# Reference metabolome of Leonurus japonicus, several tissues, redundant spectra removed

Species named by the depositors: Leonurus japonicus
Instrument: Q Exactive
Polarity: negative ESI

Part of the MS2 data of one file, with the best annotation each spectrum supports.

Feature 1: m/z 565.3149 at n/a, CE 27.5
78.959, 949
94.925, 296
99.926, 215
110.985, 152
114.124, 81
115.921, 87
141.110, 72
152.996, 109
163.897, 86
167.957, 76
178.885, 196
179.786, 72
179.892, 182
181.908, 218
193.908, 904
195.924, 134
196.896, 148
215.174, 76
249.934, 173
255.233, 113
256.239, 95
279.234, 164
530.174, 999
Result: Unassigned.

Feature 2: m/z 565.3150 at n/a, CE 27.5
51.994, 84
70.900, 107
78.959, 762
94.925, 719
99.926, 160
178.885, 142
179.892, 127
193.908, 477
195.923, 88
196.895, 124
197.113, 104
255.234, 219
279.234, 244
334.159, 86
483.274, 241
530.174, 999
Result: Unassigned.

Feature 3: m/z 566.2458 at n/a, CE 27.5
57.035, 87 "C3H5O-"
59.014, 999 "C2H3O2-"
61.988, 901
71.014, 232 "C3H3O2-"
73.030, 91 "C3H5O2-"
83.014, 38
85.030, 438 "C4H5O2-"
86.033, 44
89.025, 53 "C3H5O3-"
101.024, 147 "C4H5O3-"
111.009, 61 "C5H3O3-"
113.025, 135 "C5H5O3-"
129.019, 108 "C5H5O4-"
133.029, 39
134.037, 32
135.045, 42 "C8H7O2-"
147.030, 36
161.024, 70 "C9H5O3-"
161.046, 37
173.010, 38
191.020, 77 "C6H7O7-"
197.047, 34
209.031, 62 "C6H9O8-"
399.240, 166 "C21H35O7- (loss of C3H5NO7)"
505.335, 125
506.343, 162
524.350, 53
Result: Ion formula probably C24H40NO14-. (p = 0.51)

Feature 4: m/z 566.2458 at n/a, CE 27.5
59.014, 440 "C2H3O2-"
61.988, 999
71.014, 81 "C3H3O2-"
85.030, 137 "C4H5O2-"
101.024, 56 "C4H5O3-"
113.025, 49 "C5H5O3-"
399.239, 170 "C21H35O7- (loss of C3H5NO7)"
417.251, 89 "C21H37O8- (loss of C3H3NO6)"
506.343, 51
Result: Ion formula probably C24H40NO14-. (p = 0.51)

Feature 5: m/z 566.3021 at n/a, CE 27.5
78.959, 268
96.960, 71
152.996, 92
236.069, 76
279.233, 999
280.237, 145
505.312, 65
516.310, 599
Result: Not annotated.

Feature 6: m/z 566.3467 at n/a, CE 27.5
59.014, 632 "C2H3O2-"
78.959, 278 "O3P-"
96.960, 136
152.996, 85 "C3H6O5P-"
193.908, 40
236.070, 59 "C8H15NO5P-"
255.233, 999 "C16H31O2-"
256.237, 33
492.310, 508 "C24H47NO7P- (loss of C3H6O2)"
528.159, 65
566.345, 45 "C27H53NO9P- (precursor)"
Result: Ion formula C27H53NO9P-; adduct and structure open. Likely class: Glycerophospholipids. (p = 0.92)

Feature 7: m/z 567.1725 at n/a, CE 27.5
57.034, 101 "C3H5O-"
59.014, 66 "C2H3O2-"
71.014, 43 "C3H3O2-"
83.014, 38
85.030, 999 "C4H5O2-"
111.009, 73 "C5H3O3-"
129.020, 168 "C5H5O4-"
134.038, 81
137.097, 77 "C9H13O-"
147.030, 100 "C5H7O5-"
155.108, 78 "C9H15O2-"
173.009, 71 "C6H5O6-"
191.020, 113 "C6H7O7-"
193.051, 69 "C10H9O4-"
199.097, 89 "C10H15O4-"
209.030, 105 "C6H9O8-"
373.113, 38
391.126, 95 "C16H23O11- (loss of C10H8O3)"
Result: Likely formula C26H32O14 ([M-H]-, ion C26H31O14-). (p = 0.99)

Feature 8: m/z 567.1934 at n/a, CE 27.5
57.035, 116 "C3H5O-"
59.014, 188 "C2H3O2-"
71.014, 141 "C3H3O2-"
85.030, 936 "C4H5O2-"
89.025, 44 "C3H5O3-"
111.009, 53 "C5H3O3-"
121.030, 38
129.020, 96 "C5H5O4-"
133.014, 46 "C4H5O5-"
147.030, 72 "C5H7O5-"
173.009, 34
191.020, 324 "C6H7O7-"
209.030, 999 "C6H9O8-"
Result: Ion formula probably C23H35O16-. (p = 0.84)

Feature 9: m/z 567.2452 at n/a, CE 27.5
57.035, 65 "C3H5O-"
59.014, 999 "C2H3O2-"
67.019, 40 "C4H3O-"
71.014, 291 "C3H3O2-"
73.030, 644 "C3H5O2-"
83.014, 117 "C4H3O2-"
85.030, 547 "C4H5O2-"
87.009, 36
89.024, 76 "C3H5O3-"
95.050, 84 "C6H7O-"
101.025, 418 "C4H5O3-"
111.009, 43 "C5H3O3-"
113.025, 172 "C5H5O3-"
119.035, 45 "C4H7O4-"
129.020, 79 "C5H5O4-"
150.069, 202 "C9H10O2-•"
151.076, 37
161.046, 80 "C6H9O5-"
175.077, 78 "C11H11O2-"
191.020, 82 "C6H7O7-"
205.123, 36
231.103, 664 "C14H15O3-"
235.098, 48 "C13H15O4-"
249.114, 122 "C14H17O4-"
327.160, 90 "C20H23O4-"
468.200, 145 "C23H32O10-•"
489.214, 61 "C26H33O9- (loss of C2H6O3)"
549.233, 98 "C28H37O11- (loss of H2O)"
Result: Ion formula C28H39O12-; adduct and structure open. (p = 0.98)

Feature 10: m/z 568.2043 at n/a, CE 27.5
57.034, 62 "C3H5O-"
59.014, 75 "C2H3O2-"
61.988, 35
71.014, 54 "C3H3O2-"
72.046, 95 "C3H6NO-"
85.030, 249 "C4H5O2-"
89.024, 39
93.035, 192 "C6H5O-"
111.045, 54 "C6H7O2-"
129.020, 85 "C5H5O4-"
135.045, 490 "C8H7O2-"
137.025, 52 "C7H5O3-"
142.124, 625 "C8H16NO-"
147.030, 32
155.035, 61 "C7H7O4-"
161.025, 50 "C9H5O3-"
168.103, 283 "C9H14NO2-"
170.119, 271 "C9H16NO2-"
173.046, 784 "C7H9O5-"
179.035, 556 "C9H7O4-"
191.056, 735 "C7H11O6-"
197.046, 77 "C9H9O5-"
214.109, 999 "C10H16NO4-"
353.088, 726 "C16H17O9-"
Result: Ion formula probably C26H34NO13-. (p = 0.60)

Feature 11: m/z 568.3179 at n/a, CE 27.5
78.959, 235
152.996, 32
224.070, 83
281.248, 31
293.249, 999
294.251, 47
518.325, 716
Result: Unknown.

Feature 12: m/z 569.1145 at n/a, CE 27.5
57.035, 142 "C3H5O-"
59.014, 81 "C2H3O2-"
71.014, 44 "C3H3O2-"
83.014, 58 "C4H3O2-"
85.030, 999 "C4H5O2-"
86.033, 32
96.960, 65
111.009, 83 "C5H3O3-"
121.030, 110 "C7H5O2-"
129.020, 198 "C5H5O4-"
133.030, 50 "C8H5O2-"
147.030, 113 "C5H7O5-"
153.056, 85 "C8H9O3-"
161.024, 57 "C9H5O3-"
173.009, 68 "C6H5O6-"
182.022, 31
191.020, 89 "C6H7O7-"
197.046, 227 "C9H9O5-"
265.071, 70 "C13H13O6-"
327.073, 45 "C14H15O9-"
Result: Likely formula C24H26O16 ([M-H]-, ion C24H25O16-). (p = 0.98).
Candidates for C24H26O16 [M-H]-, with the chance of each: COc1cc(C(=O)OC(C(=O)O)C(O)C(O)C(OC(=O)c2cc(OC)c(O)c(OC)c2)C(=O)O)cc(OC)c1O (in silico) (15%); something else (85%)

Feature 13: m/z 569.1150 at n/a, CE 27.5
57.035, 141 "C3H5O-"
83.014, 45 "C4H3O2-"
85.030, 999 "C4H5O2-"
111.009, 102 "C5H3O3-"
121.030, 192 "C7H5O2-"
129.020, 519 "C5H5O4-"
138.032, 43
147.030, 101 "C5H7O5-"
153.056, 148 "C8H9O3-"
173.009, 97 "C6H5O6-"
182.022, 52
191.020, 69 "C6H7O7-"
197.046, 367 "C9H9O5-"
265.072, 90 "C13H13O6-"
327.073, 68 "C14H15O9-"
371.060, 43
389.071, 47
Result: Likely formula C24H26O16 ([M-H]-, ion C24H25O16-). (p = 1.00).
Candidates for C24H26O16 [M-H]-, with the chance of each: COc1cc(C(=O)OC(C(=O)O)C(O)C(O)C(OC(=O)c2cc(OC)c(O)c(OC)c2)C(=O)O)cc(OC)c1O (in silico) (15%); something else (85%)

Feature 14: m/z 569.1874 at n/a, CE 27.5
57.035, 137 "C3H5O-"
59.014, 73 "C2H3O2-"
83.014, 32
85.030, 999 "C4H5O2-"
96.960, 37
99.045, 70 "C5H7O2-"
111.009, 75 "C5H3O3-"
121.030, 31
129.020, 196 "C5H5O4-"
134.038, 68
147.030, 65 "C5H7O5-"
161.025, 32
173.009, 88 "C6H5O6-"
191.020, 146 "C6H7O7-"
193.051, 90 "C10H9O4-"
197.045, 58 "C9H9O5-"
201.113, 59 "C10H17O4-"
393.141, 80 "C16H25O11- (loss of C10H8O3)"
Result: Likely formula C26H34O14 ([M-H]-, ion C26H33O14-). (p = 0.96)

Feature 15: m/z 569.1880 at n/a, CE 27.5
59.014, 192 "C2H3O2-"
71.014, 97 "C3H3O2-"
83.050, 153 "C5H7O-"
85.030, 138 "C4H5O2-"
101.024, 70 "C4H5O3-"
109.030, 54 "C6H5O2-"
113.025, 72 "C5H5O3-"
121.030, 136 "C7H5O2-"
121.066, 61 "C8H9O-"
123.009, 110
123.045, 56 "C7H7O2-"
137.024, 429 "C7H5O3-"
138.033, 71
149.061, 60 "C9H9O2-"
153.056, 149 "C8H9O3-"
155.035, 90 "C7H7O4-"
166.999, 79
181.014, 480 "C8H5O5-"
182.022, 166 "C8H6O5-•"
196.038, 60
197.046, 451 "C9H9O5-"
239.056, 50 "C11H11O6-"
311.041, 95 "C13H11O9-"
326.065, 480 "C14H14O9-•"
341.088, 723 "C15H17O9-"
509.167, 818 "C24H29O12- (loss of C2H4O2)"
510.171, 56
569.188, 999 "C26H33O14- (precursor)"
Result: Ion formula C26H33O14-; adduct and structure open. (p = 1.00)

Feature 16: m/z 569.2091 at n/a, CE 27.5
59.014, 999 "C2H3O2-"
71.014, 492 "C3H3O2-"
85.030, 188 "C4H5O2-"
89.025, 842 "C3H5O3-"
101.024, 217 "C4H5O3-"
111.009, 53 "C5H3O3-"
113.025, 187 "C5H5O3-"
119.035, 148 "C4H7O4-"
129.019, 98 "C5H5O4-"
131.035, 70 "C5H7O4-"
143.035, 111 "C6H7O4-"
149.061, 87 "C9H9O2-"
150.122, 46
161.045, 97 "C6H9O5-"
179.056, 394 "C6H11O6-"
197.046, 54 "C9H9O5-"
253.715, 41
384.031, 41
453.330, 42
509.188, 278 "C21H33O14- (loss of C2H4O2)"
Result: Ion formula C23H37O16-; adduct and structure open. (p = 0.98)

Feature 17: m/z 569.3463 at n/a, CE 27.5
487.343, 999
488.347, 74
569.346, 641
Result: Unassigned.

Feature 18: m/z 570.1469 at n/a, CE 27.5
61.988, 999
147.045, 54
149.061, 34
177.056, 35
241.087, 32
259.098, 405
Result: No annotation.

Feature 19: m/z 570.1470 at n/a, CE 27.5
61.988, 999
85.030, 35
147.045, 37
177.056, 34
241.087, 35
259.098, 307 "C15H15O4-"
Result: The ion is best explained as C24H28NO15-.

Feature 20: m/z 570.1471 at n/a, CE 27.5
59.014, 31
61.988, 999
109.030, 44 "C6H5O2-"
175.040, 58 "C10H7O3-"
176.048, 52
212.085, 53
213.092, 41 "C14H13O2-"
223.077, 61 "C15H11O2-"
226.064, 85
231.102, 46 "C14H15O3-"
240.079, 63
241.087, 435 "C15H13O3-"
258.090, 233 "C15H14O4-•"
259.098, 336 "C15H15O4-"
463.162, 193 "C23H27O10- (loss of CHNO5)"
Result: The ion is best explained as C24H28NO15-.

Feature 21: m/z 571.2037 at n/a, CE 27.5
57.034, 43 "C3H5O-"
59.014, 509 "C2H3O2-"
71.014, 261 "C3H3O2-"
72.993, 41 "C2HO3-"
73.030, 51 "C3H5O2-"
85.030, 46 "C4H5O2-"
96.960, 58
113.025, 31
115.004, 489 "C4H3O4-"
133.015, 999 "C4H5O5-"
203.056, 92 "C8H11O6-"
207.139, 191 "C13H19O2-"
Result: Ion formula probably C26H35O14-. (p = 0.86)

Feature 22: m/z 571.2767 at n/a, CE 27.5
59.014, 999 "C2H3O2-"
71.014, 216 "C3H3O2-"
73.029, 39
85.030, 51 "C4H5O2-"
89.025, 225 "C3H5O3-"
101.025, 136 "C4H5O3-"
113.025, 94 "C5H5O3-"
119.035, 117 "C4H7O4-"
161.046, 71 "C6H9O5-"
179.056, 71 "C6H11O6-"
331.193, 39
493.246, 155 "C26H37O9- (loss of C2H6O3)"
Result: Ion formula C28H43O12-; adduct and structure open. (p = 0.95)
